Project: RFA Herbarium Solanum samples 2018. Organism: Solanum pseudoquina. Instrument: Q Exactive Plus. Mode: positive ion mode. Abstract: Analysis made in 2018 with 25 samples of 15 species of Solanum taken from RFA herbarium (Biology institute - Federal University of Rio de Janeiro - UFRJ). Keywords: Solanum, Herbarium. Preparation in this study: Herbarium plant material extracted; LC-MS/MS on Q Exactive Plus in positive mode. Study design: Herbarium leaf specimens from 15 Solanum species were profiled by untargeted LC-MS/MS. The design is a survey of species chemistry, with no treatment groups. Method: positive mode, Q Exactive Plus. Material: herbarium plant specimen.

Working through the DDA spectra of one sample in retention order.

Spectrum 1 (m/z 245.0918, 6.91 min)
227.0812/100.0 C13H11N2O2+ loss of H2O
245.0918/90.9 C13H13N2O3+ (precursor)
159.0915/87.8 C10H11N2+ loss of C3H2O3
185.0708/37.3 C11H9N2O+ loss of C2H4O2
201.1020/33.9 C12H13N2O+ loss of CO2
184.0755/29.0 C12H10NO+ loss of CH3NO2
200.0697/6.7 C12H10NO2+ loss of CH3NO
132.0804/5.7 C9H10N+ loss of C4H3NO3
170.0599/4.4 C11H8NO+ loss of C2H5NO2
160.0758/4.4 C10H10NO+ loss of C3H3NO2
199.0858/3.1
158.0841/2.2
142.0645/1.9
188.7796/1.9
Call: Composition C13H13N2O3+; not identified further.

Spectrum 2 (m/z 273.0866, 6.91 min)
245.0918/100.0 C13H13N2O3+ loss of CO
227.0812/47.5 C13H11N2O2+ loss of CH2O2
273.0867/41.2 C14H13N2O4+ (precursor)
159.0914/17.9 C10H11N2+ loss of C4H2O4
187.0865/16.5 C11H11N2O+ loss of C3H2O3
255.0762/13.5 C14H11N2O3+ loss of H2O
201.1021/12.0 C12H13N2O+ loss of C2O3
185.0707/11.3 C11H9N2O+ loss of C3H4O3
184.0754/10.9 C12H10NO+ loss of C2H3NO3
231.0761/10.7 C12H11N2O3+ loss of C2H2O
130.0653/9.0 C9H8N+ loss of C5H5NO4
170.0599/8.0 C11H8NO+ loss of C3H5NO3
200.0701/7.0 C12H10NO2+ loss of C2H3NO2
188.0703/4.9 C11H10NO2+ loss of C3H3NO2
211.0860/2.5
183.0920/2.3
256.0607/2.2
169.0761/2.1
199.0860/1.8
229.0968/1.4
213.0649/1.3
132.0803/1.1
Call: Composition C14H13N2O4+; not identified further.

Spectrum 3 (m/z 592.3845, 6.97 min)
574.3727/100.0 C33H52NO7+ loss of H2O
592.3845/41.1 C33H54NO8+ (precursor)
253.1951/10.0 C19H25+
112.0759/3.5
271.2072/3.1
85.0288/2.5
84.0811/2.2
89.0601/1.9
562.6529/1.8
545.3423/1.8
145.0490/1.7
514.4293/1.6
176.1277/1.5
Call: Composition C33H54NO8+; not identified further. Likely class: Steroids and steroid derivatives.
